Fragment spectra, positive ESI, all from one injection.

{"id": "S1", "parent_mz": 442.3022, "precursor_charge": "1+", "ions": [[85.0653, 143, "C5H9O+"], [87.0445, 262, "C4H7O2+"], [89.0602, 307, "C4H9O2+"], [101.0601, 52, "C5H9O2+"], [103.0757, 999, "C5H11O2+"], [104.0791, 55], [117.0926, 53], [123.0931, 20], [123.1179, 10], [129.0910, 236, "C7H13O2+"], [130.0959, 18], [131.0719, 20], [133.0859, 179, "C6H13O3+"], [147.1014, 358, "C7H15O3+"], [148.1050, 32], [149.0722, 11], [173.1196, 99], [177.1119, 57, "C8H17O4+"], [191.1306, 19], [381.2552, 31], [442.3010, 32, "C20H44NO9+ (precursor)"]]}
Annotation: Likely formula C20H40O9 ([M+NH4]+, ion C20H44NO9+). Class: Organooxygen compounds. tR 3.3 min.
Structure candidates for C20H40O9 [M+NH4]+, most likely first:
- 0.44 C=CCOCCOCCOCCOCCOCCOCCOCCOCCOC
- 0.04 COCCOCCOCCOCCOCCOCCOCCC(=O)OC(C)(C)C
- 0.03 C=C(C)OCCOCCOCCOCCOCCOCCOCCOCCOC (in silico)
- 0.49 something else

{"id": "S2", "parent_mz": 217.1066, "precursor_charge": "1+", "ions": [[83.0497, 154, "C5H7O+"], [83.0861, 28], [85.0653, 59, "C5H9O+"], [87.0446, 116, "C4H7O2+"], [89.0238, 33], [89.0602, 90, "C4H9O2+"], [101.0601, 143, "C5H9O2+"], [111.0443, 515, "C6H7O2+"], [111.0808, 14], [112.0476, 43], [113.0597, 23], [127.0754, 54, "C7H11O2+"], [129.0547, 244, "C6H9O3+"], [129.0909, 14], [130.0578, 16], [137.0596, 16], [147.0652, 19], [155.0702, 999], [156.0736, 99], [173.0808, 746, "C8H13O4+"], [174.0840, 76], [194.9432, 14], [199.0963, 76, "C10H15O4+"], [200.0996, 13], [217.1068, 649, "C10H17O5+ (precursor)"]]}
Annotation: Composition C10H17O5+; not identified further. Possibly formed in the source. tR 3.3 min.

{"id": "S3", "parent_mz": 478.2659, "precursor_charge": "1+", "ions": [[83.0506, 53], [89.0560, 84], [89.0611, 389], [99.0448, 71, "C5H7O2+"], [103.0768, 348], [105.0061, 71], [111.0456, 295], [123.0931, 138], [133.0869, 142, "C6H13O3+"], [155.0701, 999], [156.1024, 66, "C8H14NO2+"], [173.0815, 561, "C8H13O4+"], [192.0786, 67], [217.1070, 743, "C10H17O5+"], [298.8028, 61], [389.1868, 74], [433.2072, 639, "C20H33O10+"], [478.2701, 422, "C22H40NO10+ (precursor)"]]}
Annotation: Composition C22H40NO10+; not identified further. Another ion of the same compound would help confirm this. tR 3.3 min.

{"id": "S4", "parent_mz": 425.2742, "precursor_charge": "1+", "ions": [[85.0653, 217, "C5H9O+"], [86.0687, 17], [87.0446, 479, "C4H7O2+"], [88.0479, 22], [89.0602, 258, "C4H9O2+"], [90.0635, 11], [103.0757, 999, "C5H11O2+"], [104.0790, 65], [117.0912, 56, "C6H13O2+"], [129.0910, 191, "C7H13O2+"], [130.0946, 16], [131.0701, 11], [133.0859, 104, "C6H13O3+"], [147.1015, 188, "C7H15O3+"], [148.1048, 16], [173.1172, 44, "C9H17O3+"], [177.1124, 17]]}
Annotation: Likely formula C20H40O9 ([M+H]+, ion C20H41O9+). Class: Organooxygen compounds. tR 3.3 min.
Structure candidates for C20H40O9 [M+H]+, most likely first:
- 0.47 C=CCOCCOCCOCCOCCOCCOCCOCCOCCOC
- 0.03 C=C(C)OCCOCCOCCOCCOCCOCCOCCOCCOC (in silico)
- 0.50 something else

{"id": "S5", "parent_mz": 442.3008, "precursor_charge": "1+", "ions": [[85.0653, 212, "C5H9O+"], [86.0687, 14], [87.0446, 430, "C4H7O2+"], [88.0478, 18], [89.0602, 243, "C4H9O2+"], [90.0634, 10], [103.0757, 999, "C5H11O2+"], [104.0790, 60], [117.0912, 74, "C6H13O2+"], [129.0910, 297, "C7H13O2+"], [130.0943, 24], [131.0703, 18], [133.0859, 151, "C6H13O3+"], [134.0894, 12], [147.1015, 351, "C7H15O3+"], [148.1048, 33], [173.1172, 136, "C9H17O3+"], [174.1204, 15], [177.1120, 42, "C8H17O4+"], [191.1274, 15], [425.2728, 20], [442.3007, 163, "C20H44NO9+ (precursor)"]]}
Annotation: Likely formula C20H40O9 ([M+NH4]+, ion C20H44NO9+). Class: Organooxygen compounds. tR 3.4 min.
Structure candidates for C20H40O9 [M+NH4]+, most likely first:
- 0.44 C=CCOCCOCCOCCOCCOCCOCCOCCOCCOC
- 0.04 COCCOCCOCCOCCOCCOCCOCCC(=O)OC(C)(C)C
- 0.03 C=C(C)OCCOCCOCCOCCOCCOCCOCCOCCOC (in silico)
- 0.49 something else

{"id": "S6", "parent_mz": 323.1695, "precursor_charge": "1+", "ions": [[83.0497, 49, "C5H7O+"], [85.0652, 15], [87.0445, 31], [89.0238, 12], [89.0602, 82, "C4H9O2+"], [101.0601, 51, "C5H9O2+"], [103.0757, 184, "C5H11O2+"], [104.0791, 12], [111.0443, 294, "C6H7O2+"], [112.0476, 20], [127.0754, 12], [129.0547, 94, "C6H9O3+"], [133.0860, 15], [147.1018, 26], [149.0708, 12], [155.0702, 528], [156.0736, 50], [173.0808, 598, "C8H13O4+"], [174.0842, 67], [199.0965, 85], [200.1002, 13], [217.1069, 999, "C10H17O5+"], [218.1102, 138], [219.1116, 12], [261.1326, 97, "C12H21O6+"], [262.1361, 21]]}
Annotation: Composition C14H27O8+; not identified further. Class: Fatty Acyls. tR 3.4 min.

{"id": "S7", "parent_mz": 217.1067, "precursor_charge": "1+", "ions": [[83.0497, 157, "C5H7O+"], [83.0861, 39], [85.0653, 41, "C5H9O+"], [87.0445, 81, "C4H7O2+"], [89.0237, 31], [89.0601, 94, "C4H9O2+"], [100.0761, 40], [101.0601, 134, "C5H9O2+"], [111.0443, 512, "C6H7O2+"], [111.0805, 14], [112.0477, 36], [113.0598, 29], [127.0754, 55, "C7H11O2+"], [129.0547, 247, "C6H9O3+"], [130.0582, 17], [137.0600, 13], [147.0653, 17], [155.0702, 999], [156.0736, 104], [173.0807, 747, "C8H13O4+"], [174.0842, 79], [194.9428, 11], [198.2213, 29], [199.0963, 92, "C10H15O4+"], [199.2243, 11], [217.1068, 647, "C10H17O5+ (precursor)"]]}
Annotation: Composition C10H17O5+; not identified further. Possibly formed in the source. tR 3.4 min.

{"id": "S8", "parent_mz": 451.2168, "precursor_charge": "1+", "ions": [[83.0497, 61, "C5H7O+"], [83.0859, 11], [85.0653, 18], [89.0237, 14], [89.0602, 40, "C4H9O2+"], [101.0600, 79, "C5H9O2+"], [111.0443, 360, "C6H7O2+"], [112.0477, 27], [113.0600, 16], [127.0753, 41, "C7H11O2+"], [129.0547, 94, "C6H9O3+"], [147.0651, 10], [155.0701, 999], [156.0736, 101], [173.0807, 911, "C8H13O4+"], [174.0841, 99], [199.0963, 73, "C10H15O4+"], [200.1001, 11], [217.1068, 915, "C10H17O5+"], [218.1102, 115], [219.1116, 10], [261.1330, 106, "C12H21O6+"], [262.1358, 22], [345.1541, 27], [389.1799, 76, "C18H29O9+"], [390.1829, 18], [433.2064, 239, "C20H33O10+"], [434.2098, 70]]}
Annotation: Likely formula C20H34O11 ([M+H]+, ion C20H35O11+). Class: Carboxylic acids and derivatives. tR 3.4 min.
Structure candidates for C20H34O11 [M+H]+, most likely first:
- 0.08 O=C(O)CCCCC(=O)OCCOCCOC(=O)CCCCC(=O)OCCOCCO (in silico)
- 0.06 O=C(CCCCC(=O)OCCOCCOC(=O)CCCCC(=O)OCCO)OCCO (in silico)
- 0.86 something else

{"id": "S9", "parent_mz": 251.1024, "precursor_charge": "1+", "ions": [[89.0602, 37, "C4H9O2+"], [103.0757, 41, "C5H11O2+"], [104.0497, 14], [106.0654, 66, "C7H8N+"], [121.0762, 151, "C7H9N2+"], [123.0922, 15], [124.0757, 45, "C7H10NO+"], [132.0442, 20], [144.0807, 13], [146.0962, 30, "C10H12N+"], [147.0552, 141, "C8H7N2O+"], [148.0586, 14], [148.0994, 16], [149.0709, 183, "C8H9N2O+"], [150.0550, 29, "C8H8NO2+"], [150.0741, 17], [155.0700, 19], [161.1071, 42, "C10H13N2+"], [163.1228, 94, "C10H15N2+"], [164.1067, 19], [165.0658, 16], [166.0737, 27], [175.0501, 618, "C9H7N2O2+"], [176.0535, 76], [179.0000, 42], [187.0865, 61, "C11H11N2O+"], [189.0482, 87], [189.1021, 93, "C11H13N2O+"], [190.1056, 13], [193.0607, 675, "C9H9N2O3+"], [194.0641, 82], [207.1127, 109, "C11H15N2O2+"], [208.1165, 14], [215.0813, 49, "C12H11N2O2+"], [233.0919, 43, "C12H13N2O3+"], [251.1024, 999, "C12H15N2O4+ (precursor)"]]}
Annotation: Composition C12H15N2O4+; not identified further. tR 3.4 min.

{"id": "S10", "parent_mz": 400.2903, "precursor_charge": "1+", "ions": [[87.0444, 20], [87.0810, 251, "C5H11O+"], [88.0843, 16], [89.0602, 609, "C4H9O2+"], [90.0635, 30], [103.0757, 999, "C5H11O2+"], [104.0790, 59], [107.0707, 10], [117.0912, 63, "C6H13O2+"], [131.1067, 445, "C7H15O2+"], [132.1099, 33], [133.0859, 131, "C6H13O3+"], [134.0892, 13], [147.1015, 380, "C7H15O3+"], [148.1048, 39], [161.1173, 11], [175.1328, 167, "C9H19O3+"], [176.1362, 19], [177.1119, 50, "C8H17O4+"], [191.1276, 21], [302.1104, 13], [341.2170, 50, "C15H33O8+"], [383.2633, 66, "C18H39O8+"], [384.2670, 20], [400.2902, 179, "C18H42NO8+ (precursor)"]]}
Annotation: Likely formula C18H38O8 ([M+NH4]+, ion C18H42NO8+). Class: Organooxygen compounds. tR 3.4 min.
Structure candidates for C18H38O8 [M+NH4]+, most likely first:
- 0.30 CCCOCCOCCOCCOCCOCCOCCOCCOC
- 0.09 COCCOCCOCCOCCOCCOCCOCCOC(C)C
- 0.61 something else

{"id": "S11", "parent_mz": 469.3005, "precursor_charge": "1+", "ions": [[85.0653, 232, "C5H9O+"], [87.0446, 492, "C4H7O2+"], [88.0488, 25], [89.0602, 264, "C4H9O2+"], [103.0757, 999, "C5H11O2+"], [104.0791, 61], [117.0913, 94, "C6H13O2+"], [129.0911, 217, "C7H13O2+"], [130.0959, 21], [133.0859, 130, "C6H13O3+"], [134.0907, 13], [147.1016, 203, "C7H15O3+"], [148.1069, 17], [173.1170, 54, "C9H17O3+"], [177.1146, 20], [439.2381, 35], [439.7456, 16], [447.3538, 16]]}
Annotation: Likely formula C22H44O10 ([M+H]+, ion C22H45O10+). Class: Organooxygen compounds. tR 3.5 min.
Structure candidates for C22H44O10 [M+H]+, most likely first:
- 0.30 C=CCOCCOCCOCCOCCOCCOCCOCCOCCOCCOC
- 0.11 COCCOCCOCCOCCOCCOCCOCCOCCOC1CCCCO1
- 0.59 something else

{"id": "S12", "parent_mz": 433.2066, "precursor_charge": "1+", "ions": [[83.0497, 75, "C5H7O+"], [83.0861, 19], [89.0238, 13], [89.0603, 11], [101.0601, 19], [111.0443, 156, "C6H7O2+"], [113.0600, 23], [127.0754, 51, "C7H11O2+"], [129.0547, 43, "C6H9O3+"], [137.0596, 14], [155.0702, 999], [156.0736, 104], [173.0808, 218, "C8H13O4+"], [174.0840, 20], [199.0966, 20], [217.1069, 151, "C10H17O5+"], [218.1103, 19], [261.1328, 21], [345.1541, 20], [389.1803, 78, "C18H29O9+"], [390.1839, 17], [433.2065, 281, "C20H33O10+ (precursor)"]]}
Annotation: Composition C20H33O10+; not identified further. Class: Carboxylic acids and derivatives. Possibly formed in the source. tR 3.5 min.

{"id": "S13", "parent_mz": 217.1069, "precursor_charge": "1+", "ions": [[83.0497, 160, "C5H7O+"], [83.0861, 30], [85.0654, 39], [87.0446, 43, "C4H7O2+"], [89.0238, 31], [89.0602, 101, "C4H9O2+"], [101.0601, 129, "C5H9O2+"], [102.0633, 10], [111.0443, 528, "C6H7O2+"], [111.0807, 13], [112.0476, 44], [113.0600, 21], [127.0755, 60, "C7H11O2+"], [129.0547, 250, "C6H9O3+"], [130.0579, 17], [137.0595, 14], [147.0653, 17], [155.0702, 999], [156.0736, 98], [173.0808, 797, "C8H13O4+"], [174.0842, 78], [194.9427, 11], [198.2211, 21], [199.0966, 91, "C10H15O4+"], [200.0999, 12], [217.1068, 652, "C10H17O5+ (precursor)"]]}
Annotation: Composition C10H17O5+; not identified further. Possibly formed in the source. tR 3.5 min.

{"id": "S14", "parent_mz": 309.1442, "precursor_charge": "1+", "ions": [[103.0756, 21], [106.0654, 40, "C7H8N+"], [121.0761, 111, "C7H9N2+"], [124.0758, 31], [144.0806, 11], [146.0961, 21], [147.0552, 102, "C8H7N2O+"], [147.1012, 13], [148.0993, 12], [149.0708, 143, "C8H9N2O+"], [150.0549, 16], [150.0742, 13], [161.1072, 33], [163.1228, 92, "C10H15N2+"], [164.1267, 15], [165.0658, 13], [166.0738, 19], [171.0914, 10], [175.0501, 412, "C9H7N2O2+"], [176.0537, 50], [187.0865, 56, "C11H11N2O+"], [189.1021, 102, "C11H13N2O+"], [190.1052, 16], [193.0607, 653, "C9H9N2O3+"], [194.0641, 81], [207.1126, 115, "C11H15N2O2+"], [208.1163, 16], [215.0812, 37], [233.0918, 79, "C12H13N2O3+"], [234.0954, 13], [251.1023, 999, "C12H15N2O4+"], [252.1055, 175], [253.1083, 13], [309.1439, 14, "C15H21N2O5+ (precursor)"]]}
Annotation: Likely formula C15H20N2O5 ([M+H]+, ion C15H21N2O5+). tR 3.5 min.

{"id": "S15", "parent_mz": 297.1909, "precursor_charge": "1+", "ions": [[85.0655, 14], [87.0445, 56, "C4H7O2+"], [89.0602, 835, "C4H9O2+"], [90.0634, 42], [103.0757, 999, "C5H11O2+"], [104.0790, 71], [107.0705, 29], [108.0810, 81], [123.0917, 30], [133.0859, 352, "C6H13O3+"], [134.0892, 25], [147.1015, 167, "C7H15O3+"], [148.1049, 17], [149.0710, 50], [155.0705, 25], [160.0573, 15], [163.0276, 38], [168.0727, 24], [177.0436, 15], [177.1120, 51, "C8H17O4+"], [182.0702, 13], [189.0435, 18], [190.0854, 23], [192.0766, 31], [207.0541, 78], [212.0984, 14], [221.0695, 16], [233.0694, 78], [233.1531, 13], [247.0854, 19], [251.0799, 53], [277.0961, 48], [277.1301, 159], [282.1239, 16], [291.1107, 21], [297.1905, 36, "C13H29O7+ (precursor)"]]}
Annotation: Likely formula C13H28O7 ([M+H]+, ion C13H29O7+). Class: Organooxygen compounds. tR 3.5 min.
Structure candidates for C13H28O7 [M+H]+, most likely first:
- 0.54 hexaethylene glycol monomethyl ether, COCCOCCOCCOCCOCCOCCO
- 0.46 something else

{"id": "S16", "parent_mz": 444.3166, "precursor_charge": "1+", "ions": [[87.0445, 14], [87.0809, 245, "C5H11O+"], [88.0843, 14], [89.0602, 683, "C4H9O2+"], [90.0635, 35], [103.0757, 999, "C5H11O2+"], [104.0791, 67], [107.0707, 16], [117.0912, 82, "C6H13O2+"], [131.1067, 393, "C7H15O2+"], [132.1102, 36], [133.0860, 130, "C6H13O3+"], [134.0892, 14], [147.1015, 370, "C7H15O3+"], [148.1049, 27], [149.0715, 19], [161.1169, 15], [175.1327, 154, "C9H19O3+"], [176.1364, 13], [177.1121, 53, "C8H17O4+"], [191.1276, 17], [193.0969, 11], [219.0753, 17], [281.1138, 10], [385.2435, 27], [427.2905, 43, "C20H43O9+"], [428.2926, 18], [429.1768, 11], [444.3166, 187, "C20H46NO9+ (precursor)"]]}
Annotation: Likely formula C20H42O9 ([M+NH4]+, ion C20H46NO9+). Class: Organooxygen compounds. tR 3.6 min.
Structure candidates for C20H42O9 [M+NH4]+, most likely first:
- 0.35 CCCOCCOCCOCCOCCOCCOCCOCCOCCOC
- 0.08 COCCOCCOCCOCCOCCOCCOCCOCCOC(C)C
- 0.57 something else

{"id": "S17", "parent_mz": 488.3427, "precursor_charge": "1+", "ions": [[87.0446, 21], [87.0810, 273, "C5H11O+"], [88.0841, 15], [89.0602, 689, "C4H9O2+"], [90.0635, 29], [103.0757, 999, "C5H11O2+"], [104.0790, 60], [117.0912, 86, "C6H13O2+"], [131.1067, 394, "C7H15O2+"], [132.1100, 29], [133.0859, 129, "C6H13O3+"], [134.0891, 12], [147.1015, 319, "C7H15O3+"], [148.1051, 28], [161.1172, 19], [175.1328, 145, "C9H19O3+"], [176.1360, 15], [177.1120, 49, "C8H17O4+"], [191.1273, 17], [429.2688, 11], [471.3160, 27], [488.3429, 172, "C22H50NO10+ (precursor)"]]}
Annotation: Likely formula C22H46O10 ([M+NH4]+, ion C22H50NO10+). Class: Organooxygen compounds. tR 3.6 min.
Structure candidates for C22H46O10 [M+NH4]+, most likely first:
- 0.49 CCCOCCOCCOCCOCCOCCOCCOCCOCCOCCOC
- 0.14 COCCOCCOCCOCCOCCOCCOCCOCCOCCOC(C)C
- 0.37 something else

{"id": "S18", "parent_mz": 251.1025, "precursor_charge": "1+", "ions": [[106.0654, 90, "C7H8N+"], [121.0761, 197, "C7H9N2+"], [122.0601, 12], [122.0794, 13], [124.0757, 47, "C7H10NO+"], [132.0444, 14], [144.0806, 17], [146.0961, 30], [147.0551, 145, "C8H7N2O+"], [148.0590, 15], [148.0994, 15], [149.0708, 195, "C8H9N2O+"], [150.0550, 29], [150.0740, 19], [161.1072, 36, "C10H13N2+"], [162.0912, 9], [163.1228, 109, "C10H15N2+"], [164.1267, 11], [165.0656, 25], [166.0735, 25], [168.0654, 10], [171.0916, 10], [174.0786, 10], [175.0501, 501, "C9H7N2O2+"], [176.0535, 57], [178.0605, 10], [187.0864, 65, "C11H11N2O+"], [189.1021, 92, "C11H13N2O+"], [190.1051, 15], [193.0606, 753, "C9H9N2O3+"], [194.0640, 95], [207.1125, 117, "C11H15N2O2+"], [208.1162, 19], [215.0811, 33, "C12H11N2O2+"], [233.0918, 47, "C12H13N2O3+"], [251.1023, 999, "C12H15N2O4+ (precursor)"]]}
Annotation: Composition C12H15N2O4+; not identified further. tR 3.6 min.

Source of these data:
Organism or sample type: Homo sapiens
Acquired on: Q Exactive
Study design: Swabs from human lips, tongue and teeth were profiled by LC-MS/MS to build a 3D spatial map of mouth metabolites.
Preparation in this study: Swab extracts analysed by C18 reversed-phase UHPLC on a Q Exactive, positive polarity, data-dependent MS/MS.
Material: mouth swab
Method: C18 RP-UHPLC, Q Exactive, positive mode
Data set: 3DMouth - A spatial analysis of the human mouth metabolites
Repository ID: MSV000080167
